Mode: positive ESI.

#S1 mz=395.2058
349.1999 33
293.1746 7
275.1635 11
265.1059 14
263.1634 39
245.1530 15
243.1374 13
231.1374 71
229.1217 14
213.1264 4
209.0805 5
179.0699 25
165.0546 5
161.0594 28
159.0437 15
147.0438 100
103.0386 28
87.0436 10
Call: Composition C21H31O7+; not identified further. Estimated probability 0.93. tR 12.7 min.
Peak formulas, by exact mass: m/z 87.0436 C4H7O2+; m/z 103.0386 C4H7O3+; m/z 147.0438 C9H7O2+; m/z 159.0437 C10H7O2+; m/z 161.0594 C10H9O2+; m/z 165.0546 C9H9O3+; m/z 179.0699 C10H11O3+; m/z 209.0805 C11H13O4+ (C10H18O3 lost); m/z 213.1264 C15H17O+ (C6H14O6 lost); m/z 229.1217 C15H17O2+ (C6H14O5 lost); m/z 231.1374 C15H19O2+ (C6H12O5 lost); m/z 243.1374 C16H19O2+ (C5H12O5 lost); m/z 245.1530 C16H21O2+ (C5H10O5 lost); m/z 263.1634 C16H23O3+ (C5H8O4 lost); m/z 265.1059 C14H17O5+ (C7H14O2 lost); m/z 275.1635 C17H23O3+ (C4H8O4 lost); m/z 293.1746 C17H25O4+ (C4H6O3 lost); m/z 349.1999 C20H29O5+ (CH2O2 lost)

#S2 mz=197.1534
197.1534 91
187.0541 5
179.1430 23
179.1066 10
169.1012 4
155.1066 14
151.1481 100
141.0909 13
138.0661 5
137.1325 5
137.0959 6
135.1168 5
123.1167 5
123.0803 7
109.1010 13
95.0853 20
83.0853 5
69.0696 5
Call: Ion C12H21O2+, likely [M+H]+ of C12H20O2; structure open. Estimated probability 0.93. tR 12.8 min.
Peak formulas, by exact mass: m/z 69.0696 C5H9+ (C7H12O2 lost); m/z 83.0853 C6H11+ (C6H10O2 lost); m/z 95.0853 C7H11+ (C5H10O2 lost); m/z 109.1010 C8H13+ (C4H8O2 lost); m/z 123.0803 C8H11O+ (C4H10O lost); m/z 123.1167 C9H15+ (C3H6O2 lost); m/z 135.1168 C10H15+ (C2H6O2 lost); m/z 137.0959 C9H13O+ (C3H8O lost); m/z 137.1325 C10H17+ (C2H4O2 lost); m/z 141.0909 C8H13O2+ (C4H8 lost); m/z 151.1481 C11H19+ (CH2O2 lost); m/z 155.1066 C9H15O2+ (C3H6 lost); m/z 179.1430 C12H19O+ (H2O lost); m/z 197.1534 C12H21O2+ precursor

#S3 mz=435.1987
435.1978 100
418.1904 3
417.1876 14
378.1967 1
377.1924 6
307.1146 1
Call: Ion C21H32NaO8+, likely [M+Na]+ of C21H32O8; structure open. Estimated probability 0.97. tR 12.7 min.
Peak formulas, by exact mass: m/z 307.1146 C14H20NaO6+ (C7H12O2 lost); m/z 377.1924 C19H30NaO6+ (C2H2O2 lost); m/z 417.1876 C21H30NaO7+ (H2O lost); m/z 435.1978 C21H32NaO8+ precursor

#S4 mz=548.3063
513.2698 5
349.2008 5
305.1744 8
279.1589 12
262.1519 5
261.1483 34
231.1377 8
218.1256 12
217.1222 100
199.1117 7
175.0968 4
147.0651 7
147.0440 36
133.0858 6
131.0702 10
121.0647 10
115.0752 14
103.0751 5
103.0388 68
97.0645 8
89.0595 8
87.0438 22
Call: Ion C26H46NO11+, likely [M+NH4]+ of C26H42O11; structure open. Estimated probability 0.99. tR 12.5 min.
Peak formulas, by exact mass: m/z 87.0438 C4H7O2+; m/z 89.0595 C4H9O2+; m/z 97.0645 C6H9O+; m/z 103.0388 C4H7O3+; m/z 103.0751 C5H11O2+; m/z 115.0752 C6H11O2+; m/z 121.0647 C8H9O+; m/z 131.0702 C6H11O3+; m/z 133.0858 C6H13O3+; m/z 147.0440 C9H7O2+; m/z 147.0651 C6H11O4+; m/z 175.0968 C8H15O4+; m/z 199.1117 C14H15O+; m/z 217.1222 C14H17O2+; m/z 231.1377 C15H19O2+; m/z 261.1483 C16H21O3+; m/z 279.1589 C16H23O4+; m/z 513.2698 C26H41O10+ (H2O + NH3 lost)

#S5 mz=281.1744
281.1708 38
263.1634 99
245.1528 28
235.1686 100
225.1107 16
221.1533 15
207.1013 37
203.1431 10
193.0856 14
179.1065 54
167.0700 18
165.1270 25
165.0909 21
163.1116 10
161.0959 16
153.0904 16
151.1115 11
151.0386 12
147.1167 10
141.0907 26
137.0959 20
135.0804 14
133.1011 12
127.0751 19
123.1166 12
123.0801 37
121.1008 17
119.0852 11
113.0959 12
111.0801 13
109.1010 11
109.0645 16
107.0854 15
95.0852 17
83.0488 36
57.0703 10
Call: Composition C16H25O4+; not identified further. Estimated probability 0.99. tR 12.7 min.
Peak formulas, by exact mass: m/z 57.0703 C4H9+; m/z 83.0488 C5H7O+ (C11H18O3 lost); m/z 95.0852 C7H11+ (C9H14O4 lost); m/z 107.0854 C8H11+ (C8H14O4 lost); m/z 109.0645 C7H9O+ (C9H16O3 lost); m/z 109.1010 C8H13+ (C8H12O4 lost); m/z 111.0801 C7H11O+ (C9H14O3 lost); m/z 113.0959 C7H13O+ (C9H12O3 lost); m/z 119.0852 C9H11+ (C7H14O4 lost); m/z 121.1008 C9H13+ (C7H12O4 lost); m/z 123.0801 C8H11O+ (C8H14O3 lost); m/z 123.1166 C9H15+ (C7H10O4 lost); m/z 127.0751 C7H11O2+ (C9H14O2 lost); m/z 133.1011 C10H13+ (C6H12O4 lost); m/z 135.0804 C9H11O+ (C7H14O3 lost); m/z 137.0959 C9H13O+ (C7H12O3 lost); m/z 141.0907 C8H13O2+ (C8H12O2 lost); m/z 147.1167 C11H15+ (C5H10O4 lost); m/z 151.0386 C8H7O3+ (C8H18O lost); m/z 151.1115 C10H15O+ (C6H10O3 lost); m/z 153.0904 C9H13O2+ (C7H12O2 lost); m/z 161.0959 C11H13O+ (C5H12O3 lost); m/z 163.1116 C11H15O+ (C5H10O3 lost); m/z 165.0909 C10H13O2+ (C6H12O2 lost); m/z 165.1270 C11H17O+ (C5H8O3 lost); m/z 167.0700 C9H11O3+ (C7H14O lost); m/z 179.1065 C11H15O2+ (C5H10O2 lost); m/z 193.0856 C11H13O3+ (C5H12O lost); m/z 203.1431 C14H19O+ (C2H6O3 lost); m/z 207.1013 C12H15O3+ (C4H10O lost); m/z 221.1533 C14H21O2+ (C2H4O2 lost); m/z 235.1686 C15H23O2+ (CH2O2 lost); m/z 245.1528 C16H21O2+ (2 H2O lost); m/z 263.1634 C16H23O3+ (H2O lost)

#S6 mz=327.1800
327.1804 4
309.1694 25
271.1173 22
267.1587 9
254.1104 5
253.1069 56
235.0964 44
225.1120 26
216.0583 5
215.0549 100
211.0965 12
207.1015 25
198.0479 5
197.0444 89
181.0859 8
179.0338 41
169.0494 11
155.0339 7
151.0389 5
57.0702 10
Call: Composition C17H27O6+; not identified further. Estimated probability 1.00. tR 12.4 min.
Peak formulas, by exact mass: m/z 57.0702 C4H9+; m/z 151.0389 C8H7O3+ (C9H20O3 lost); m/z 155.0339 C7H7O4+ (C10H20O2 lost); m/z 169.0494 C8H9O4+ (C9H18O2 lost); m/z 179.0338 C9H7O4+ (C8H20O2 lost); m/z 181.0859 C10H13O3+ (C7H14O3 lost); m/z 197.0444 C9H9O5+ (C8H18O lost); m/z 207.1015 C12H15O3+ (C5H12O3 lost); m/z 211.0965 C11H15O4+ (C6H12O2 lost); m/z 215.0549 C9H11O6+ (C8H16 lost); m/z 225.1120 C12H17O4+ (C5H10O2 lost); m/z 253.1069 C13H17O5+ (C4H10O lost); m/z 267.1587 C15H23O4+ (C2H4O2 lost); m/z 271.1173 C13H19O6+ (C4H8 lost); m/z 309.1694 C17H25O5+ (H2O lost); m/z 327.1804 C17H27O6+ precursor

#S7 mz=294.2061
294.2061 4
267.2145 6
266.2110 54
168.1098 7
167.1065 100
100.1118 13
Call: Composition C17H28NO3+; not identified further. Estimated probability 0.99. tR 12.5 min.
Peak formulas, by exact mass: m/z 100.1118 C6H14N+ (C11H14O3 lost); m/z 167.1065 C10H15O2+ (C7H13NO lost); m/z 266.2110 C16H28NO2+ (CO lost); m/z 294.2061 C17H28NO3+ precursor

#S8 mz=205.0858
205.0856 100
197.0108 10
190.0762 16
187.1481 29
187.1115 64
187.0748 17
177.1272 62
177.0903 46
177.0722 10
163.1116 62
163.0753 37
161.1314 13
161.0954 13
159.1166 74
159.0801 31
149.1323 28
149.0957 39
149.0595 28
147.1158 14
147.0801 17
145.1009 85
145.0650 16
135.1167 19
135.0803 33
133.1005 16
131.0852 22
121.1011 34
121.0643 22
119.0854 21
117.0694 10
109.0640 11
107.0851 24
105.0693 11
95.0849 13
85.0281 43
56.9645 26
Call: Composition C12H13O3+; not identified further. Estimated probability 0.95. tR 12.4 min.
Peak formulas, by exact mass: m/z 85.0281 C4H5O2+ (C8H8O lost); m/z 105.0693 C8H9+ (C4H4O3 lost); m/z 107.0851 C8H11+ (C4H2O3 lost); m/z 109.0640 C7H9O+ (C5H4O2 lost); m/z 117.0694 C9H9+ (C3H4O3 lost); m/z 119.0854 C9H11+ (C3H2O3 lost); m/z 121.0643 C8H9O+ (C4H4O2 lost); m/z 121.1011 C9H13+ (C3O3 lost); m/z 131.0852 C10H11+ (C2H2O3 lost); m/z 133.1005 C10H13+ (C2O3 lost); m/z 135.0803 C9H11O+ (C3H2O2 lost); m/z 145.0650 C10H9O+ (C2H4O2 lost); m/z 147.0801 C10H11O+ (C2H2O2 lost); m/z 149.0595 C9H9O2+ (C3H4O lost); m/z 149.0957 C10H13O+ (C2O2 lost); m/z 159.0801 C11H11O+ (CH2O2 lost); m/z 161.0954 C11H13O+ (CO2 lost); m/z 163.0753 C10H11O2+ (C2H2O lost); m/z 177.0903 C11H13O2+ (CO lost); m/z 187.0748 C12H11O2+ (H2O lost); m/z 205.0856 C12H13O3+ precursor

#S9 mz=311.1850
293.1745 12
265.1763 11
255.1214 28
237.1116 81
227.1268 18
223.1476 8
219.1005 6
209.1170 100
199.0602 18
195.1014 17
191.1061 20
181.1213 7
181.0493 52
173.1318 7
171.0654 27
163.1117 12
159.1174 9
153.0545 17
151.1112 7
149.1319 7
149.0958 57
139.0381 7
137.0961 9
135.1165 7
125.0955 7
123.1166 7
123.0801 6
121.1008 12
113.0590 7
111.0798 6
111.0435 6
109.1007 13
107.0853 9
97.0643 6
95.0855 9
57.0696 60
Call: Tentative composition C17H27O5+. Estimated probability 0.84. tR 12.3 min.
Peak formulas, by exact mass: m/z 57.0696 C4H9+; m/z 95.0855 C7H11+; m/z 97.0643 C6H9O+; m/z 107.0853 C8H11+; m/z 109.1007 C8H13+; m/z 111.0435 C6H7O2+; m/z 111.0798 C7H11O+; m/z 113.0590 C6H9O2+ (C11H18O3 lost); m/z 121.1008 C9H13+ (C8H14O5 lost); m/z 123.0801 C8H11O+ (C9H16O4 lost); m/z 123.1166 C9H15+ (C8H12O5 lost); m/z 125.0955 C8H13O+ (C9H14O4 lost); m/z 135.1165 C10H15+ (C7H12O5 lost); m/z 137.0961 C9H13O+ (C8H14O4 lost); m/z 139.0381 C7H7O3+ (C10H20O2 lost); m/z 149.0958 C10H13O+ (C7H14O4 lost); m/z 149.1319 C11H17+ (C6H10O5 lost); m/z 151.1112 C10H15O+ (C7H12O4 lost); m/z 153.0545 C8H9O3+ (C9H18O2 lost); m/z 159.1174 C12H15+ (C5H12O5 lost); m/z 163.1117 C11H15O+ (C6H12O4 lost); m/z 171.0654 C8H11O4+ (C9H16O lost); m/z 173.1318 C13H17+ (C4H10O5 lost); m/z 181.0493 C9H9O4+ (C8H18O lost); m/z 181.1213 C11H17O2+ (C6H10O3 lost); m/z 191.1061 C12H15O2+ (C5H12O3 lost); m/z 195.1014 C11H15O3+ (C6H12O2 lost); m/z 199.0602 C9H11O5+ (C8H16 lost); m/z 209.1170 C12H17O3+ (C5H10O2 lost); m/z 227.1268 C12H19O4+ (C5H8O lost); m/z 237.1116 C13H17O4+ (C4H10O lost); m/z 255.1214 C13H19O5+ (C4H8 lost); m/z 293.1745 C17H25O4+ (H2O lost)

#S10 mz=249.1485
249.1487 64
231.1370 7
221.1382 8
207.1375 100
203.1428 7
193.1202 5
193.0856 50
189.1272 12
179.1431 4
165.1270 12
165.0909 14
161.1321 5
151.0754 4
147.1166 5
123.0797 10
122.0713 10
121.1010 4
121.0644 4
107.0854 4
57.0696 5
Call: Composition C15H21O3+; not identified further. Estimated probability 1.00. tR 12.8 min.
Peak formulas, by exact mass: m/z 57.0696 C4H9+ (C11H12O3 lost); m/z 107.0854 C8H11+ (C7H10O3 lost); m/z 121.0644 C8H9O+ (C7H12O2 lost); m/z 121.1010 C9H13+ (C6H8O3 lost); m/z 123.0797 C8H11O+ (C7H10O2 lost); m/z 147.1166 C11H15+ (C4H6O3 lost); m/z 151.0754 C9H11O2+ (C6H10O lost); m/z 161.1321 C12H17+ (C3H4O3 lost); m/z 165.0909 C10H13O2+ (C5H8O lost); m/z 165.1270 C11H17O+ (C4H4O2 lost); m/z 179.1431 C12H19O+ (C3H2O2 lost); m/z 189.1272 C13H17O+ (C2H4O2 lost); m/z 193.0856 C11H13O3+ (C4H8 lost); m/z 203.1428 C14H19O+ (CH2O2 lost); m/z 207.1375 C13H19O2+ (C2H2O lost); m/z 231.1370 C15H19O2+ (H2O lost); m/z 249.1487 C15H21O3+ precursor

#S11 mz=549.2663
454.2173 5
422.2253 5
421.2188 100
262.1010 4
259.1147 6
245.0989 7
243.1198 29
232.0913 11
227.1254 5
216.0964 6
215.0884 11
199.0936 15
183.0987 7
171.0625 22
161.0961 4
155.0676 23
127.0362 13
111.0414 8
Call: Ion C27H42NaO10+, likely [M+Na]+ of C27H42O10; structure open. Estimated probability 0.93. tR 12.7 min.
Peak formulas, by exact mass: m/z 111.0414 C4H8NaO2+; m/z 127.0362 C4H8NaO3+; m/z 155.0676 C6H12NaO3+; m/z 161.0961 C11H13O+; m/z 171.0625 C6H12NaO4+; m/z 183.0987 C8H16NaO3+; m/z 199.0936 C8H16NaO4+; m/z 215.0884 C8H16NaO5+; m/z 227.1254 C10H20NaO4+; m/z 243.1198 C10H20NaO5+; m/z 245.0989 C9H18NaO6+; m/z 259.1147 C10H20NaO6+; m/z 421.2188 C21H34NaO7+ (C6H8O3 lost)

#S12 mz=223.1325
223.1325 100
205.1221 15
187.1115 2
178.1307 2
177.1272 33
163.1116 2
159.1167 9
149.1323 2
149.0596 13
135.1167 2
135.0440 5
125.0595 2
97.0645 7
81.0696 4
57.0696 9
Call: Ion C13H19O3+, likely [M+H]+ of C13H18O3; structure open. Estimated probability 0.87. tR 12.6 min.
Peak formulas, by exact mass: m/z 57.0696 C4H9+ (C9H10O3 lost); m/z 81.0696 C6H9+ (C7H10O3 lost); m/z 97.0645 C6H9O+ (C7H10O2 lost); m/z 125.0595 C7H9O2+ (C6H10O lost); m/z 135.0440 C8H7O2+ (C5H12O lost); m/z 135.1167 C10H15+ (C3H4O3 lost); m/z 149.0596 C9H9O2+ (C4H10O lost); m/z 149.1323 C11H17+ (C2H2O3 lost); m/z 159.1167 C12H15+ (CH2O2 + H2O lost); m/z 163.1116 C11H15O+ (C2H4O2 lost); m/z 177.1272 C12H17O+ (CH2O2 lost); m/z 187.1115 C13H15O+ (2 H2O lost); m/z 205.1221 C13H17O2+ (H2O lost); m/z 223.1325 C13H19O3+ precursor

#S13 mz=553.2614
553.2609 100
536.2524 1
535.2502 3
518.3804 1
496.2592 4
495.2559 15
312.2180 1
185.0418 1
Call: Ion C26H42NaO11+, likely [M+Na]+ of C26H42O11; structure open. Estimated probability 0.95. tR 12.5 min.
Peak formulas, by exact mass: m/z 185.0418 C6H10NaO5+; m/z 495.2559 C24H40NaO9+ (C2H2O2 lost); m/z 535.2502 C26H40NaO10+ (H2O lost); m/z 553.2609 C26H42NaO11+ precursor

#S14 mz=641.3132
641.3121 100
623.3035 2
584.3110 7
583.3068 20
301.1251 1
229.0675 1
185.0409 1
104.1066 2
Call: Ion C30H50NaO13+, likely [M+Na]+ of C30H50O13; structure open. This ion alone may not settle the call. Estimated probability 0.92. tR 12.8 min.
Peak formulas, by exact mass: m/z 185.0409 C6H10NaO5+; m/z 229.0675 C8H14NaO6+; m/z 301.1251 C12H22NaO7+; m/z 583.3068 C28H48NaO11+ (C2H2O2 lost); m/z 623.3035 C30H48NaO12+ (H2O lost); m/z 641.3121 C30H50NaO13+ precursor

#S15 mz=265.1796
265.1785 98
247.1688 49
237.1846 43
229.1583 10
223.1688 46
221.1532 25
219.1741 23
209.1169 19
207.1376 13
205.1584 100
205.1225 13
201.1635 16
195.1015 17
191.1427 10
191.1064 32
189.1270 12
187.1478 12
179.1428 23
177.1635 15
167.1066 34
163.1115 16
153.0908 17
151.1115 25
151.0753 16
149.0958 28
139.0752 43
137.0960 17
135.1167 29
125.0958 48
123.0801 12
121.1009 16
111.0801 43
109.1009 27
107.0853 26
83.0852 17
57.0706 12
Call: Composition C16H25O3+; not identified further. Estimated probability 1.00. tR 12.9 min.
Peak formulas, by exact mass: m/z 57.0706 C4H9+; m/z 83.0852 C6H11+ (C10H14O3 lost); m/z 107.0853 C8H11+ (C8H14O3 lost); m/z 109.1009 C8H13+ (C8H12O3 lost); m/z 111.0801 C7H11O+ (C9H14O2 lost); m/z 121.1009 C9H13+ (C7H12O3 lost); m/z 123.0801 C8H11O+ (C8H14O2 lost); m/z 125.0958 C8H13O+ (C8H12O2 lost); m/z 135.1167 C10H15+ (C6H10O3 lost); m/z 137.0960 C9H13O+ (C7H12O2 lost); m/z 139.0752 C8H11O2+ (C8H14O lost); m/z 149.0958 C10H13O+ (C6H12O2 lost); m/z 151.0753 C9H11O2+ (C7H14O lost); m/z 151.1115 C10H15O+ (C6H10O2 lost); m/z 153.0908 C9H13O2+ (C7H12O lost); m/z 163.1115 C11H15O+ (C5H10O2 lost); m/z 167.1066 C10H15O2+ (C6H10O lost); m/z 177.1635 C13H21+ (C3H4O3 lost); m/z 179.1428 C12H19O+ (C4H6O2 lost); m/z 187.1478 C14H19+ (C2H6O3 lost); m/z 189.1270 C13H17O+ (C3H8O2 lost); m/z 191.1064 C12H15O2+ (C4H10O lost); m/z 191.1427 C13H19O+ (C3H6O2 lost); m/z 195.1015 C11H15O3+ (C5H10 lost); m/z 201.1635 C15H21+ (CH2O2 + H2O lost); m/z 205.1225 C13H17O2+ (C3H8O lost); m/z 205.1584 C14H21O+ (C2H4O2 lost); m/z 207.1376 C13H19O2+ (C3H6O lost); m/z 209.1169 C12H17O3+ (C4H8 lost); m/z 219.1741 C15H23O+ (CH2O2 lost); m/z 221.1532 C14H21O2+ (C2H4O lost); m/z 223.1688 C14H23O2+ (C2H2O lost); m/z 229.1583 C16H21O+ (2 H2O lost); m/z 237.1846 C15H25O2+ (CO lost); m/z 247.1688 C16H23O2+ (H2O lost); m/z 265.1785 C16H25O3+ precursor

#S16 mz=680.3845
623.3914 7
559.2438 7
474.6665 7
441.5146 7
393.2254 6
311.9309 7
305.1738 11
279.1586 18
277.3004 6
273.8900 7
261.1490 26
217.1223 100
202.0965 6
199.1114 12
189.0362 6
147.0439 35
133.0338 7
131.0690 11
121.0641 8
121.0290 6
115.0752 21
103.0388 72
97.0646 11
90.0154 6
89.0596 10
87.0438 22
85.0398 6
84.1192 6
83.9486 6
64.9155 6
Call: Ion C32H58NO14+, likely [M+NH4]+ of C32H54O14; structure open. Estimated probability 0.94. tR 12.9 min.
Peak formulas, by exact mass: m/z 87.0438 C4H7O2+; m/z 89.0596 C4H9O2+; m/z 97.0646 C6H9O+; m/z 103.0388 C4H7O3+; m/z 115.0752 C6H11O2+; m/z 121.0290 C7H5O2+; m/z 121.0641 C8H9O+; m/z 147.0439 C9H7O2+; m/z 199.1114 C14H15O+; m/z 217.1223 C14H17O2+; m/z 261.1490 C16H21O3+; m/z 279.1586 C16H23O4+; m/z 305.1738 C18H25O4+

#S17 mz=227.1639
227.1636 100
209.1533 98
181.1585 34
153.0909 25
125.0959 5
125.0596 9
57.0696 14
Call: Ion C13H23O3+, likely [M+H]+ of C13H22O3; structure open. Estimated probability 0.95. tR 12.8 min.
Peak formulas, by exact mass: m/z 57.0696 C4H9+ (C9H14O3 lost); m/z 125.0596 C7H9O2+ (C6H14O lost); m/z 125.0959 C8H13O+ (C5H10O2 lost); m/z 153.0909 C9H13O2+ (C4H10O lost); m/z 181.1585 C12H21O+ (CH2O2 lost); m/z 209.1533 C13H21O2+ (H2O lost); m/z 227.1636 C13H23O3+ precursor
Structure candidates for C13H22O3 [M+H]+, most likely first: 18% 5-heptyl-5-hydroxy-3,4-dimethylfuran-2-one, CCCCCCCC1(O)OC(=O)C(C)=C1C; 8% 3-(1-Hydroxyoctyl)-5-methyl-2(5H)-furanone, CCCCCCCC(O)C1=CC(C)OC1=O; 5% 2-hydroxy-3-nonyl-2H-furan-5-one, CCCCCCCCCC1=CC(=O)OC1O; 69% something else

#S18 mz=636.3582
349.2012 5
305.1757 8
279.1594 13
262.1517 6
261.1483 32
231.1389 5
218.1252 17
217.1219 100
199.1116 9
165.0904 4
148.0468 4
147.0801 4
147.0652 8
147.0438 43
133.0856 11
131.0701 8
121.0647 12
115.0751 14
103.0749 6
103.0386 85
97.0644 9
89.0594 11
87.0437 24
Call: Ion C30H54NO13+, likely [M+NH4]+ of C30H50O13; structure open. Estimated probability 0.98. tR 12.8 min.
Peak formulas, by exact mass: m/z 87.0437 C4H7O2+; m/z 89.0594 C4H9O2+; m/z 97.0644 C6H9O+; m/z 103.0386 C4H7O3+; m/z 103.0749 C5H11O2+; m/z 115.0751 C6H11O2+; m/z 121.0647 C8H9O+; m/z 131.0701 C6H11O3+; m/z 133.0856 C6H13O3+; m/z 147.0438 C9H7O2+; m/z 147.0652 C6H11O4+; m/z 147.0801 C10H11O+; m/z 165.0904 C10H13O2+; m/z 199.1116 C14H15O+; m/z 217.1219 C14H17O2+; m/z 261.1483 C16H21O3+; m/z 279.1594 C16H23O4+; m/z 349.2012 C20H29O5+

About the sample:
Sample origin: Ostreopsis
MS platform: LTQ Orbitrap Elite
Study design: Non-targeted LC-MS/MS of the exometabolome of an Ostreopsis dinoflagellate culture. Supernatant was extracted on PPL cartridges at pH 2 and pH 8 and compared with blanks and a palytoxin standard.
This injection: material: culture supernatant; extract: PPL solid phase extraction at pH 8
Study: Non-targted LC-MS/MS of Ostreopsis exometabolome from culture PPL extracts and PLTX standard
